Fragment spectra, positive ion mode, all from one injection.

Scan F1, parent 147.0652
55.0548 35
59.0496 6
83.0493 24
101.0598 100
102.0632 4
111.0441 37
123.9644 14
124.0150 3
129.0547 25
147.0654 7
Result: adipic acid, C6H10O4, [M+H]+, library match (level 2). SMILES O=C(O)CCCCC(=O)O. Compound class: Lipids and lipid-like molecules > Fatty Acyls. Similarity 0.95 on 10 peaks. tR 249 s.
Peak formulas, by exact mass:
- 147.0654 C6H11O4+ precursor
- 129.0547 C6H9O3+ (loss of H2O)
- 111.0441 C6H7O2+ (loss of 2 H2O)
- 101.0598 C5H9O2+ (loss of CH2O2)
- 83.0493 C5H7O+ (loss of CH2O2 + H2O)
- 59.0496 C3H7O+ (loss of C3H4O3)
- 55.0548 C4H7+ (loss of C2H4O4)

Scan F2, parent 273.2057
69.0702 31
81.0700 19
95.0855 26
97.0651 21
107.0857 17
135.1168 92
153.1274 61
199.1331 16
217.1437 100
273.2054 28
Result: C15H29O4+; most likely C15H28O4 as [M+H]+. No structure assigned. Class: Fatty Acyls. tR 258 s.
Peak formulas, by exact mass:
- 273.2054 C15H29O4+ precursor
- 217.1437 C11H21O4+ (loss of C4H8)
- 199.1331 C11H19O3+ (loss of C4H10O)
- 153.1274 C10H17O+
- 135.1168 C10H15+
- 107.0857 C8H11+
- 97.0651 C6H9O+
- 95.0855 C7H11+
- 81.0700 C6H9+
- 69.0702 C5H9+

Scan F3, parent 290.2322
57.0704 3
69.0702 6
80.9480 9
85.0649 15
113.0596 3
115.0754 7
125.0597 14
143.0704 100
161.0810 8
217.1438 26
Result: C15H32NO4+; most likely C15H28O4 as [M+NH4]+. No structure assigned. tR 289 s.
Peak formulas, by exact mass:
- 217.1438 C11H21O4+ (loss of C4H11N)
- 161.0810 C7H13O4+
- 143.0704 C7H11O3+
- 125.0597 C7H9O2+
- 115.0754 C6H11O2+
- 85.0649 C5H9O+
- 69.0702 C5H9+

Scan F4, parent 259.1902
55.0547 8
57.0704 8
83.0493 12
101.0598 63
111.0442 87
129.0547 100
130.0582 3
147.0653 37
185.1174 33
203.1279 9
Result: C14H26O4, seen as [M+H]+. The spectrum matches dibutyladipate, C(CCCC(=O)OCCCC)C(=O)OCCCC (MSI level 2). Class: Lipids and lipid-like molecules > Fatty Acyls. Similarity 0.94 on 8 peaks. tR 277 s.
Peak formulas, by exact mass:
- 203.1279 C10H19O4+ from *OC(=O)CCCCC(=O)OCCCC
- 185.1174 C10H17O3+ from *C(=O)CCCCC(=O)OCCCC
- 147.0653 C6H11O4+
- 129.0547 C6H9O3+
- 111.0442 C6H7O2+
- 101.0598 C5H9O2+ from *C(=O)OCCCC
- 83.0493 C5H7O+

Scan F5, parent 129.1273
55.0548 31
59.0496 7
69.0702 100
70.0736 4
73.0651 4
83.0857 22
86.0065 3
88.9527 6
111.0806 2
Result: C8H17O+; most likely C8H16O as [M+H]+. No structure assigned. tR 125 s.
Peak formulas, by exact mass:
- 83.0857 C6H11+ (loss of C2H6O)
- 69.0702 C5H9+ (loss of C3H8O)
- 59.0496 C3H7O+ (loss of C5H10)
- 55.0548 C4H7+ (loss of C4H10O)

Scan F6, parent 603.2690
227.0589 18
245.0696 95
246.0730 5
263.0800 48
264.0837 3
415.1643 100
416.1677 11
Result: Unassigned. tR 141 s.

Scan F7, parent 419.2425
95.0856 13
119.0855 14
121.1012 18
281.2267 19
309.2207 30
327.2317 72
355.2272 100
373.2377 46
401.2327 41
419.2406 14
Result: Composition C24H35O6+; not identified further. tR 222 s.
Peak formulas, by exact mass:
- 419.2406 C24H35O6+ precursor
- 401.2327 C24H33O5+ (loss of H2O)
- 373.2377 C23H33O4+ (loss of CH2O2)
- 355.2272 C23H31O3+ (loss of CH2O2 + H2O)
- 327.2317 C22H31O2+ (loss of C2H4O4)
- 309.2207 C22H29O+
- 281.2267 C21H29+
- 121.1012 C9H13+
- 119.0855 C9H11+
- 95.0856 C7H11+

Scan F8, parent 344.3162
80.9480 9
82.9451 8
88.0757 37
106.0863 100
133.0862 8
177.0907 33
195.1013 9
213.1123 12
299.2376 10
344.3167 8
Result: Composition C20H42NO3+; not identified further. tR 295 s.
Ranked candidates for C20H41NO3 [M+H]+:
- N,N-bis(2-hydroxyethyl)hexadecanamide, CCCCCCCCCCCCCCCC(=O)N(CCO)CCO (0.16)
- N-[2-(2-hydroxyethoxy)ethyl]hexadecanamide, CCCCCCCCCCCCCCCC(=O)NCCOCCO (0.10)
- not listed (0.74)
Peak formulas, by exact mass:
- 344.3167 C20H42NO3+ precursor
- 106.0863 C4H12NO2+
- 88.0757 C4H10NO+

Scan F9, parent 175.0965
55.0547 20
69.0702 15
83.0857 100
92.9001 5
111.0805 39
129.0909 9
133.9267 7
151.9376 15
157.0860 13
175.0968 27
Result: [M+H]+, C8H14O4, O=C(O)CCCCCCC(=O)O, Suberic acid [level 2]. (Fatty Acyls). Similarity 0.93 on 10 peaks. tR 120 s.
Peak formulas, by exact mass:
- 175.0968 C8H15O4+ precursor
- 157.0860 C8H13O3+ (loss of H2O)
- 129.0909 C7H13O2+ (loss of CH2O2)
- 111.0805 C7H11O+ (loss of CH2O2 + H2O)
- 83.0857 C6H11+ (loss of C2H4O4)
- 69.0702 C5H9+
- 55.0547 C4H7+

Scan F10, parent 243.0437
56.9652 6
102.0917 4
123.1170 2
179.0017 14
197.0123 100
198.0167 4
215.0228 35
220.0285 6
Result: Unknown. tR 134 s.

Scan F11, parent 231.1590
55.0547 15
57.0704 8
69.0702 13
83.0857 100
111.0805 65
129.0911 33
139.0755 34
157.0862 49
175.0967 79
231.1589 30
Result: C12H23O4+; most likely C12H22O4 as [M+H]+. No structure assigned. Class: Fatty Acyls. tR 214 s.
Peak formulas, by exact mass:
- 231.1589 C12H23O4+ precursor
- 175.0967 C8H15O4+ (loss of C4H8)
- 157.0862 C8H13O3+ (loss of C4H10O)
- 129.0911 C7H13O2+
- 111.0805 C7H11O+
- 83.0857 C6H11+
- 69.0702 C5H9+
- 57.0704 C4H9+
- 55.0547 C4H7+

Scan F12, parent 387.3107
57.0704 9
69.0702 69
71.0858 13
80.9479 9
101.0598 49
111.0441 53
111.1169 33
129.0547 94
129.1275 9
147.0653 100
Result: C22H43O5+; most likely C22H42O5 as [M+H]+. No structure assigned. Class: Fatty Acyls. tR 307 s.
Peak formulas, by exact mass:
- 147.0653 C6H11O4+
- 129.1275 C8H17O+
- 129.0547 C6H9O3+
- 111.1169 C8H15+
- 111.0441 C6H7O2+
- 101.0598 C5H9O2+
- 71.0858 C5H11+
- 69.0702 C5H9+
- 57.0704 C4H9+

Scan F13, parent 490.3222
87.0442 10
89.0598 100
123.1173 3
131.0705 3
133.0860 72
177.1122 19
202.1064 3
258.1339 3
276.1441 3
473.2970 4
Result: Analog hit: undecaethylene glycol | OCCOCCOCCOCCOCCOCCOCCOCCOCCOCCOCCO | [M+NH4]+ | delta -30.0106 | -CH2O. Ion C21H48NO11+, neutral C21H44O11. The formula is firmer than the structure. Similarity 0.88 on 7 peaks. tR 127 s.
Peak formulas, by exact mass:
- 473.2970 C21H45O11+ (loss of NH3)
- 177.1122 C8H17O4+
- 133.0860 C6H13O3+
- 131.0705 C6H11O3+
- 89.0598 C4H9O2+
- 87.0442 C4H7O2+

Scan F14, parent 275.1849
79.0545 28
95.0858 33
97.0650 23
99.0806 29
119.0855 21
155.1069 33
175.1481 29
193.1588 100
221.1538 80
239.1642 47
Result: C14H27O5+; most likely C14H26O5 as [M+H]+. No structure assigned. tR 156 s.
Peak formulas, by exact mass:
- 239.1642 C14H23O3+ (loss of 2 H2O)
- 221.1538 C14H21O2+ (loss of 3 H2O)
- 193.1588 C13H21O+ (loss of CH6O4)
- 175.1481 C13H19+
- 155.1069 C9H15O2+
- 119.0855 C9H11+
- 99.0806 C6H11O+
- 97.0650 C6H9O+
- 95.0858 C7H11+
- 79.0545 C6H7+

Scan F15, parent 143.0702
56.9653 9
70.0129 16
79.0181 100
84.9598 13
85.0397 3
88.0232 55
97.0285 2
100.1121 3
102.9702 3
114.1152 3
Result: Composition C7H11O3+; not identified further. May be an in-source fragment. tR 199 s.
Peak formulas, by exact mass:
- 79.0181 C5H3O+ (loss of C2H8O2)

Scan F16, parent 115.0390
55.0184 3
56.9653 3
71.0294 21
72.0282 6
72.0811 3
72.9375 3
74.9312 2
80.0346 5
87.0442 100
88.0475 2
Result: Composition C5H7O3+; not identified further. tR 170 s.
Ranked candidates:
- Glutaric acid, O=C(O)CCCC(=O)O as [M+H-H2O]+ (0.21)
- glutaric anhydride, O=C1CCCC(=O)O1 as [M+H]+ (0.16)
- not listed (0.63)
Peak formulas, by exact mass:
- 87.0442 C4H7O2+ (loss of CO)

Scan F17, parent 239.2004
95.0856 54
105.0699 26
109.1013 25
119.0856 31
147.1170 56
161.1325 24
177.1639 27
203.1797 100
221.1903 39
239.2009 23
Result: C15H27O2+; most likely C15H26O2 as [M+H]+. No structure assigned. Class: Prenol lipids. tR 157 s.
Peak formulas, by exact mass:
- 239.2009 C15H27O2+ precursor
- 221.1903 C15H25O+ (loss of H2O)
- 203.1797 C15H23+ (loss of 2 H2O)
- 177.1639 C13H21+ (loss of C2H6O2)
- 161.1325 C12H17+ (loss of C3H10O2)
- 119.0856 C9H11+
- 109.1013 C8H13+
- 105.0699 C8H9+
- 95.0856 C7H11+

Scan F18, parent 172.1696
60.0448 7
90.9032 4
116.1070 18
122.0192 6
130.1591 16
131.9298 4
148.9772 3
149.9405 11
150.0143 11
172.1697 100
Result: C10H22NO+; most likely C10H21NO as [M+H]+. No structure assigned. Class: Carboxylic acids and derivatives. tR 203 s.
Ranked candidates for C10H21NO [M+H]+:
- N,N-Dibutylacetamide, CCCCN(CCCC)C(C)=O (0.31)
- not listed (0.69)
Peak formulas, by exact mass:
- 172.1697 C10H22NO+ precursor
- 130.1591 C8H20N+ (loss of C2H2O)
- 116.1070 C6H14NO+ (loss of C4H8)
- 60.0448 C2H6NO+

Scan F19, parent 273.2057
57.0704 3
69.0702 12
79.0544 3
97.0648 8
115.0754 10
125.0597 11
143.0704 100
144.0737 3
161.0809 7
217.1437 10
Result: C15H29O4+; most likely C15H28O4 as [M+H]+. No structure assigned. Class: Fatty Acyls. tR 289 s.
Ranked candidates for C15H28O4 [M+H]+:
- dibutyl heptanedioate, CCCCOC(=O)CCCCCC(=O)OCCCC (0.21)
- not listed (0.79)
Peak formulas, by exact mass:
- 217.1437 C11H21O4+ (loss of C4H8)
- 161.0809 C7H13O4+
- 143.0704 C7H11O3+
- 125.0597 C7H9O2+
- 115.0754 C6H11O2+
- 97.0648 C6H9O+
- 69.0702 C5H9+

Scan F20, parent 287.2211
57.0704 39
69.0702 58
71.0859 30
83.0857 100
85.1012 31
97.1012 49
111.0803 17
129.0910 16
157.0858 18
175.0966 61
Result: C16H31O4+; most likely C16H30O4 as [M+H]+. No structure assigned. tR 303 s.
Peak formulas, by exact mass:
- 175.0966 C8H15O4+
- 157.0858 C8H13O3+
- 129.0910 C7H13O2+
- 111.0803 C7H11O+
- 97.1012 C7H13+
- 85.1012 C6H13+
- 83.0857 C6H11+
- 71.0859 C5H11+
- 69.0702 C5H9+
- 57.0704 C4H9+

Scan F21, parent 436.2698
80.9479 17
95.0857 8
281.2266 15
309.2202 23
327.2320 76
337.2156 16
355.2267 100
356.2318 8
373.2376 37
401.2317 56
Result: C24H38NO6+; most likely C24H34O6 as [M+NH4]+. No structure assigned. tR 224 s.
Ranked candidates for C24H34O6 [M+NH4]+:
- CC(C)C1=CC23CCC4C(C)(C(=O)O)CCCC4(C)C2CC1C(C(=O)O)C3C(=O)O (0.36)
- CC(C)C1=CC23CCC4C(C)(C(=O)O)CCCC4(C)C2CC1C(OC=O)C3C(=O)O (0.06)
- CC(C)C12C=C3C(CC4C(C)(C(=O)O)CCCC4(C)C3CC1)C(C(=O)O)C2C(=O)O (0.04)
- not listed (0.54)
Peak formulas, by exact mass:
- 401.2317 C24H33O5+ (loss of H2O + NH3)
- 373.2376 C23H33O4+ (loss of CH5NO2)
- 355.2267 C23H31O3+ (loss of CH7NO3)
- 337.2156 C23H29O2+ (loss of CH9NO4)
- 327.2320 C22H31O2+
- 309.2202 C22H29O+
- 281.2266 C21H29+
- 95.0857 C7H11+

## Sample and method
Source given for the study: environmental samples
Acquired on: Q Exactive
Preparation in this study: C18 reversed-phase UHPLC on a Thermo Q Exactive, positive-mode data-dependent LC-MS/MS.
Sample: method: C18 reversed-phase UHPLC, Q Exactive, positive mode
Study: EMP 500 Metabolomics
